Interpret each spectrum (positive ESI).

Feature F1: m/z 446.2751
over 50%:
81.0705 [C6H9+]	119.0858 [C9H11+]	161.1325 [C12H17+]	189.1638 [C14H21+]
15 to 50%:
67.0550 [C5H7+]	91.0545 [C7H7+]	93.0703 [C7H9+]	95.0860 [C7H11+]	105.0704 [C8H9+]	107.0859 [C8H11+]	121.1014 [C9H13+]	123.1170 [C9H15+]	133.1012 [C10H13+]	135.1170 [C10H15+]	137.0596 [C8H9O2+]	147.1170 [C11H15+]	189.0908 [C12H13O2+]	217.1590 [C15H21O+]	249.1846 [C16H25O2+]
up to 15%:
79.0548 [C6H7+]	109.1017 [C8H13+]	159.1170 [C12H15+]
Call: Likely formula C22H36O8 ([M+NH4]+, ion C22H40NO8+). Confidence 0.95. CE 27.5.

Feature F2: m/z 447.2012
over 50%:
135.0440 [C8H7O2+]
15 to 50%:
181.0858 [C10H13O3+]
up to 15%:
79.0548 [C6H7+]	133.0647 [C9H9O+]	148.0517	161.0597 [C10H9O2+]	163.0754 [C10H11O2+]	166.0624	176.0829	187.0755	201.0908 [C13H13O2+]	207.1016 [C12H15O3+]	233.1171 [C14H17O3+]	354.1460	369.1695 [C22H25O5+ (C2H6O3 lost)]
Call: Likely formula C24H30O8 ([M+H]+, ion C24H31O8+). Class: Dibenzylbutane lignans. Confidence 1.00. CE 27.5.
Structure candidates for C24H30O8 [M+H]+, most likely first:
COc1cc(CC(COC(C)=O)C(CO)Cc2ccc3c(c2)OCO3)cc(OC)c1OC (0.21)
COc1cc(CC(CO)C(COC(C)=O)Cc2ccc3c(c2)OCO3)cc(OC)c1OC (in silico) (0.03)
none of these (0.76)

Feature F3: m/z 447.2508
over 50%:
113.0001 [CH6O4P+]	335.2579 [C21H35O3+]
15 to 50%:
67.0550 [C5H7+]	79.0549 [C6H7+]	81.0705 [C6H9+]	93.0704 [C7H9+]	95.0860 [C7H11+]	169.0261 [C4H10O5P+]	261.2213 [C18H29O+]
up to 15%:
55.0551 [C4H7+]	57.0344 [C3H5O+]	69.0707 [C5H9+]	91.0548 [C7H7+]	105.0702 [C8H9+]	107.0859 [C8H11+]	109.1014 [C8H13+]	119.0857 [C9H11+]	121.1013 [C9H13+]	133.1012 [C10H13+]	135.1168 [C10H15+]	187.0366 [C4H12O6P+]	243.2107 [C18H27+]
Call: Likely formula C22H39O7P ([M+H]+, ion C22H40O7P+). Class: Glycerophospholipids. Confidence 0.96. CE 27.5.
Structure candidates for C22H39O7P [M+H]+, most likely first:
CCC=CCC=CCC=CCCCCCCCC(=O)OCC(O)COP(=O)(O)OC (in silico) (0.11)
CCC=CCC=CCC=CCCCCCCCC(=O)OC(CO)COP(=O)(O)OC (in silico) (0.04)
none of these (0.85)

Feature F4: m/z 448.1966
over 50%:
107.0495 [C7H7O+]	448.1964 [C23H30NO8+ precursor]
15 to 50%:
161.0598 [C10H9O2+]	255.1015 [C16H15O3+]	286.1435 [C17H20NO3+]
up to 15%:
69.0343 [C4H5O+]	85.0290 [C4H5O2+]	97.0288	115.0547	119.0492	121.0650 [C8H9O+]	123.0443 [C7H7O2+]	133.0649	143.0491 [C10H7O+]	145.0647 [C10H9O+]	149.0599	178.0867	209.0961	237.0912 [C16H13O2+]	243.1011 [C15H15O3+]
Call: Likely formula C23H29NO8 ([M+H]+, ion C23H30NO8+). Class: Isoquinolines and derivatives. Confidence 0.97. CE 27.5.

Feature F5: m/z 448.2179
over 50%:
119.0858 [C9H11+]	163.1118 [C11H15O+]	233.1173 [C14H17O3+]
15 to 50%:
79.0549 [C6H7+]	85.0290 [C4H5O2+]	91.0548 [C7H7+]	93.0704 [C7H9+]	95.0860 [C7H11+]	97.0654 [C6H9O+]	105.0703 [C8H9+]	107.0859 [C8H11+]	121.0650 [C8H9O+]	125.0599 [C7H9O2+]	143.0704 [C7H11O3+]	145.1012 [C11H13+]	173.0961 [C12H13O+]	187.1118 [C13H15O+]	191.1066 [C12H15O2+]	205.1224 [C13H17O2+]	215.1064 [C14H15O2+]	251.1279 [C14H19O4+]	287.0554
Call: Likely formula C20H30O10 ([M+NH4]+, ion C20H34NO10+). Confidence 0.96. CE 27.5.
Structure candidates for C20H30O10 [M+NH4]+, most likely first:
CC(C=CC(=O)O)=CC=CCC(OC1OC(CO)C(O)C(O)C1O)C(C)CC(=O)O (0.41)
none of these (0.59)

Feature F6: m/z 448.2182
over 50%:
119.0859 [C9H11+]	163.1119 [C11H15O+]	233.1173 [C14H17O3+]
15 to 50%:
83.0499 [C5H7O+]	85.0291 [C4H5O2+]	91.0548 [C7H7+]	93.0705 [C7H9+]	97.0653 [C6H9O+]	105.0704 [C8H9+]	107.0860 [C8H11+]	121.0652 [C8H9O+]	125.0600 [C7H9O2+]	143.0705 [C7H11O3+]	145.1013 [C11H13+]	159.1169 [C12H15+]	173.0964 [C12H13O+]	187.1119 [C13H15O+]	191.1067 [C12H15O2+]	205.1224 [C13H17O2+]	215.1070 [C14H15O2+]	251.1279 [C14H19O4+]	287.0553
Call: Likely formula C20H30O10 ([M+NH4]+, ion C20H34NO10+). Confidence 0.96. CE 27.5.
Structure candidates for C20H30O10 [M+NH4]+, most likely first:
CC(C=CC(=O)O)=CC=CCC(OC1OC(CO)C(O)C(O)C1O)C(C)CC(=O)O (0.41)
none of these (0.59)

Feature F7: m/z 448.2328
over 50%:
151.0754 [C9H11O2+]
up to 15%:
107.0495 [C7H7O+]	165.0911 [C10H13O2+]	177.0909 [C11H13O2+]	215.1066 [C14H15O2+]	353.1745 [C22H25O4+ (C2H9NO3 lost)]
Call: Composition C24H34NO7+; not identified further. Confidence 1.00. CE 27.5.

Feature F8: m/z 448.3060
over 50%:
448.3074 [C26H42NO5+ precursor]
up to 15%:
118.0654 [C8H8N+]	130.0649 [C9H8N+]	131.0736	132.0808 [C9H10N+]	144.0811 [C10H10N+]	146.0966 [C10H12N+]	160.1129 [C11H14N+]	162.0914 [C10H12NO+]	176.1071 [C11H14NO+]	177.1145	190.1228 [C12H16NO+]	204.1385 [C13H18NO+]	232.1707 [C15H22NO+]	246.1860 [C16H24NO+]	256.1707 [C17H22NO+]	304.1921 [C18H26NO3+]	340.2634 [C23H34NO+]	368.2586 [C24H34NO2+ (C2H8O3 lost)]	386.2688 [C24H36NO3+ (C2H6O2 lost)]	389.1595	430.2973
Call: Composition C26H42NO5+; not identified further. Confidence 0.92. CE 27.5.

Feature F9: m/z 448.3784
over 50%:
70.0659 [C4H8N+]	130.0863 [C6H12NO2+]	448.3784 [C28H50NO3+ precursor]
up to 15%:
67.0550 [C5H7+]	81.0705 [C6H9+]	95.0861	128.0706	388.3571 [C26H46NO+ (C2H4O2 lost)]
Call: Composition C28H50NO3+; not identified further. Class: Carboxylic acids and derivatives. Confidence 0.99. CE 27.5.

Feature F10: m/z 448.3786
over 50%:
70.0659 [C4H8N+]	130.0863 [C6H12NO2+]
up to 15%:
67.0550	81.0706	448.3785 [C28H50NO3+ precursor]
Call: Composition C28H50NO3+; not identified further. Class: Carboxylic acids and derivatives. Confidence 0.99. CE 27.5.

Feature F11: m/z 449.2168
over 50%:
151.0753 [C9H11O2+]	167.0703 [C9H11O3+]
15 to 50%:
163.0753 [C10H11O2+]	177.0910 [C11H13O2+]
up to 15%:
79.0548	91.0547 [C7H7+]	103.0546 [C8H7+]	107.0495 [C7H7O+]	108.0576	123.0443 [C7H7O2+]	131.0492 [C9H7O+]	136.0520	137.0598 [C8H9O2+]	146.0727	165.0911 [C10H13O2+]	189.0908 [C12H13O2+]	201.0909	217.1222	339.1588 [C21H23O4+]	371.1848 [C22H27O5+ (C2H6O3 lost)]
Call: Likely formula C24H32O8 ([M+H]+, ion C24H33O8+). Class: Dibenzylbutane lignans. Confidence 1.00. CE 27.5.
Structure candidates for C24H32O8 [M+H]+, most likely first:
COc1ccc(CC(COC(C)=O)C(CO)Cc2cc(OC)c(O)c(OC)c2)cc1OC (in silico) (0.13)
COc1ccc(CC(CO)C(COC(C)=O)Cc2cc(OC)c(O)c(OC)c2)cc1OC (in silico) (0.04)
none of these (0.83)

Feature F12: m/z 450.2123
over 50%:
249.1121 [C14H17O4+]
up to 15%:
69.0342 [C4H5O+]	81.0707	95.0862	105.0703 [C8H9+]	129.0701 [C10H9+]	131.0853 [C10H11+]	141.0699	151.0756 [C9H11O2+]	153.0548 [C8H9O3+]	157.0652 [C11H9O+]	159.0804 [C11H11O+]	181.0862 [C10H13O3+]	187.0748 [C12H11O2+]	188.0832	189.0911 [C12H13O2+]	203.1073 [C13H15O2+]	204.0785	231.1026	233.1174 [C14H17O3+]
Call: Likely formula C23H28O8 ([M+NH4]+, ion C23H32NO8+). Confidence 0.99. CE 27.5.

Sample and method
Organism listed for the study: Rostellularia procumbens
Acquired on: Q Exactive
Title: Reference metabolome of Rostellularia procumbens, several tissues, redundant spectra removed
